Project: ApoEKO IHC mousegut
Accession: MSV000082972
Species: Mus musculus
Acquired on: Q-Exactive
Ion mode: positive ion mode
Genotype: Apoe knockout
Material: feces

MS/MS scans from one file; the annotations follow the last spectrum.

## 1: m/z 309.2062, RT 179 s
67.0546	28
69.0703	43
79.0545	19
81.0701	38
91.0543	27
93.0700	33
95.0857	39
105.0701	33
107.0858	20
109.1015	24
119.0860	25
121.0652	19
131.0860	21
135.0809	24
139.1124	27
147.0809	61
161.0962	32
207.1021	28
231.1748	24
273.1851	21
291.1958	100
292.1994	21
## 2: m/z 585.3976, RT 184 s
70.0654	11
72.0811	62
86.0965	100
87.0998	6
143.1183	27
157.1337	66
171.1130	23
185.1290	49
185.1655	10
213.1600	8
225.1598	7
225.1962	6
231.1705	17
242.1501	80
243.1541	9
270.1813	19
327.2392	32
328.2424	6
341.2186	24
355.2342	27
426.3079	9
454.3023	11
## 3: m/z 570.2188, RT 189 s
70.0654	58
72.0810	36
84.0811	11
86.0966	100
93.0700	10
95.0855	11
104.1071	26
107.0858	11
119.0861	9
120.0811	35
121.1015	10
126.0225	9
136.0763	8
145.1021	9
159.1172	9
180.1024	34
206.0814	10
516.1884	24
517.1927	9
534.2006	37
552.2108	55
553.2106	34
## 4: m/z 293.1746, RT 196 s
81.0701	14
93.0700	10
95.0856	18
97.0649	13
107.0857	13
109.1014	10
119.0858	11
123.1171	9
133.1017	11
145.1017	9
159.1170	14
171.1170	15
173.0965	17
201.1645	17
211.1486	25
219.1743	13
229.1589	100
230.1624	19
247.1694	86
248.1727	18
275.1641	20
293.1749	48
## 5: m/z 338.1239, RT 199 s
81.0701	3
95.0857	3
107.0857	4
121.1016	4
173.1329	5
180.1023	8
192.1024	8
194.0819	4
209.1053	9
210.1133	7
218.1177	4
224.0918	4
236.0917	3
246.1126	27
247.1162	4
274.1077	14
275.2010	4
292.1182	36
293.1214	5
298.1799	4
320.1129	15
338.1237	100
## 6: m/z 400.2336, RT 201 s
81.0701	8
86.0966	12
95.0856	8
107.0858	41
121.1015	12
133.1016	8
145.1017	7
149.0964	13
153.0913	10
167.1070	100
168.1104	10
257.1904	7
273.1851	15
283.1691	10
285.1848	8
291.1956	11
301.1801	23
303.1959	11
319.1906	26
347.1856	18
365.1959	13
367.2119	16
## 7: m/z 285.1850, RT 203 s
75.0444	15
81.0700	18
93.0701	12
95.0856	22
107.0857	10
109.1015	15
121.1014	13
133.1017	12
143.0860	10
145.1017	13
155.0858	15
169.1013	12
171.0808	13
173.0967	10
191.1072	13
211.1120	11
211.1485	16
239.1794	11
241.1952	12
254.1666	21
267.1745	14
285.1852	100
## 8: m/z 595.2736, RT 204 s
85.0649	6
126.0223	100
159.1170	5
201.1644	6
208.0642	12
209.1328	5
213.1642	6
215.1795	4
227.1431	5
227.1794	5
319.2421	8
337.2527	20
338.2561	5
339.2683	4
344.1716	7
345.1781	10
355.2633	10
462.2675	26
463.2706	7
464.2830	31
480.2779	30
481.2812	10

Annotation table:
1 (309.2062): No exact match. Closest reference: FA 18:2;O3 ([M+H-2H2O]+ 293.2111), shifted by +15.9949 (+O). Ion formula C18H29O4+. The link is tentative.
Assigned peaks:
m/z 291.1958 C18H27O3+ (loss of H2O)
m/z 273.1851 C18H25O2+ (loss of 2 H2O)
m/z 161.0962 C11H13O+
m/z 147.0809 C10H11O+
m/z 139.1124 C9H15O+
m/z 135.0809 C9H11O+
m/z 131.0860 C10H11+
m/z 121.0652 C8H9O+
m/z 119.0860 C9H11+
m/z 109.1015 C8H13+
m/z 107.0858 C8H11+
m/z 105.0701 C8H9+
m/z 95.0857 C7H11+
m/z 93.0700 C7H9+
m/z 91.0543 C7H7+
m/z 81.0701 C6H9+
m/z 79.0545 C6H7+
m/z 69.0703 C5H9+
m/z 67.0546 C5H7+
2 (585.3976): Ion C28H53N6O7+, likely [M+H]+ of C28H52N6O7; structure open.
Assigned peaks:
m/z 454.3023 C22H40N5O5+
m/z 426.3079 C21H40N5O4+
m/z 355.2342 C17H31N4O4+
m/z 341.2186 C16H29N4O4+
m/z 327.2392 C16H31N4O3+
m/z 270.1813 C13H24N3O3+
m/z 242.1501 C11H20N3O3+
m/z 231.1705 C11H23N2O3+
m/z 225.1962 C13H25N2O+
m/z 225.1598 C12H21N2O2+
m/z 213.1600 C11H21N2O2+
m/z 185.1655 C10H21N2O+
m/z 185.1290 C9H17N2O2+
m/z 171.1130 C8H15N2O2+
m/z 157.1337 C8H17N2O+
m/z 143.1183 C7H15N2O+
m/z 86.0965 C5H12N+
m/z 72.0811 C4H10N+
m/z 70.0654 C4H8N+
3 (570.2188): The ion is best explained as C26H36NO13+.
Assigned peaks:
m/z 552.2108 C26H34NO12+ (loss of H2O)
m/z 534.2006 C26H32NO11+ (loss of 2 H2O)
m/z 516.1884 C26H30NO10+ (loss of 3 H2O)
m/z 206.0814 C11H12NO3+
m/z 180.1024 C10H14NO2+
m/z 159.1172 C12H15+
m/z 145.1021 C11H13+
m/z 136.0763 C8H10NO+
m/z 121.1015 C9H13+
m/z 120.0811 C8H10N+
m/z 119.0861 C9H11+
m/z 107.0858 C8H11+
m/z 104.1071 C5H14NO+
m/z 95.0855 C7H11+
m/z 93.0700 C7H9+
m/z 86.0966 C5H12N+
m/z 84.0811 C5H10N+
m/z 72.0810 C4H10N+
m/z 70.0654 C4H8N+
4 (293.1746): Ion C17H25O4+, likely [M+H]+ of C17H24O4; structure open.
Possible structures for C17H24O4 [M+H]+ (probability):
Aquilarabietic acid K, CC1(C(=O)O)CCCC2(C)C3CCC(=O)CC3C(=O)CC12, p=40%
CC1(C(=O)O)CCCC2(C)C1CCC13OC1C(=O)CCC23, p=6%
CC1(C(=O)O)CCCC2(C)C1CCC1=CC(=O)CCC12O, p=5%
something else, p=49%
Assigned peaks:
m/z 293.1749 C17H25O4+ precursor
m/z 275.1641 C17H23O3+ (loss of H2O)
m/z 247.1694 C16H23O2+ (loss of CH2O2)
m/z 229.1589 C16H21O+ (loss of CH2O2 + H2O)
m/z 219.1743 C15H23O+ (loss of C2H2O3)
m/z 211.1486 C16H19+ (loss of CH6O4)
m/z 201.1645 C15H21+ (loss of C2H4O4)
m/z 173.0965 C12H13O+
m/z 171.1170 C13H15+
m/z 159.1170 C12H15+
m/z 145.1017 C11H13+
m/z 133.1017 C10H13+
m/z 123.1171 C9H15+
m/z 119.0858 C9H11+
m/z 109.1014 C8H13+
m/z 107.0857 C8H11+
m/z 97.0649 C6H9O+
m/z 95.0856 C7H11+
m/z 93.0700 C7H9+
m/z 81.0701 C6H9+
5 (338.1239): Ion formula C16H20NO7+; adduct and structure open.
Assigned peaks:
m/z 338.1237 C16H20NO7+ precursor
m/z 320.1129 C16H18NO6+ (loss of H2O)
m/z 292.1182 C15H18NO5+ (loss of CH2O2)
m/z 274.1077 C15H16NO4+ (loss of CH2O2 + H2O)
m/z 246.1126 C14H16NO3+ (loss of C2H4O4)
m/z 236.0917 C12H14NO4+
m/z 224.0918 C11H14NO4+
m/z 218.1177 C13H16NO2+
m/z 210.1133 C11H16NO3+
m/z 209.1053 C11H15NO3+•
m/z 194.0819 C10H12NO3+
m/z 192.1024 C11H14NO2+
m/z 180.1023 C10H14NO2+
m/z 173.1329 C13H17+
m/z 121.1016 C9H13+
m/z 107.0857 C8H11+
m/z 95.0857 C7H11+
m/z 81.0701 C6H9+
6 (400.2336): Ion C20H34NO7+, likely [M+NH4]+ of C20H30O7; structure open.
Assigned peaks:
m/z 365.1959 C20H29O6+ (loss of H2O + NH3)
m/z 347.1856 C20H27O5+ (loss of 2 H2O + NH3)
m/z 319.1906 C19H27O4+ (loss of CH7NO3)
m/z 303.1959 C19H27O3+ (loss of CH7NO4)
m/z 301.1801 C19H25O3+ (loss of CH9NO4)
m/z 291.1956 C18H27O3+
m/z 285.1848 C19H25O2+
m/z 283.1691 C19H23O2+
m/z 273.1851 C18H25O2+
m/z 257.1904 C18H25O+
m/z 167.1070 C10H15O2+
m/z 153.0913 C9H13O2+
m/z 149.0964 C10H13O+
m/z 145.1017 C11H13+
m/z 133.1016 C10H13+
m/z 121.1015 C9H13+
m/z 107.0858 C8H11+
m/z 95.0856 C7H11+
m/z 81.0701 C6H9+
7 (285.1850): Ion formula C19H25O2+; adduct and structure open.
Assigned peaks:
m/z 285.1852 C19H25O2+ precursor
m/z 267.1745 C19H23O+ (loss of H2O)
m/z 254.1666 C18H22O+•
m/z 241.1952 C18H25+ (loss of CO2)
m/z 239.1794 C18H23+ (loss of CH2O2)
m/z 211.1485 C16H19+ (loss of C3H6O2)
m/z 211.1120 C15H15O+ (loss of C4H10O)
m/z 191.1072 C12H15O2+ (loss of C7H10)
m/z 173.0967 C12H13O+
m/z 171.0808 C12H11O+
m/z 169.1013 C13H13+
m/z 155.0858 C12H11+
m/z 145.1017 C11H13+
m/z 143.0860 C11H11+
m/z 133.1017 C10H13+
m/z 121.1014 C9H13+
m/z 109.1015 C8H13+
m/z 107.0857 C8H11+
m/z 95.0856 C7H11+
m/z 93.0701 C7H9+
m/z 81.0700 C6H9+
m/z 75.0444 C3H7O2+
8 (595.2736): Ion formula C26H47N2O9S2+; adduct and structure open. Another ion of the same compound would help confirm this.
Assigned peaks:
m/z 355.2633 C24H35O2+
m/z 339.2683 C24H35O+
m/z 227.1794 C17H23+
m/z 227.1431 C16H19O+
m/z 215.1795 C16H23+
m/z 213.1642 C16H21+
m/z 208.0642 C7H14NO4S+
m/z 201.1644 C15H21+
m/z 159.1170 C12H15+
m/z 126.0223 C2H8NO3S+
m/z 85.0649 C5H9O+
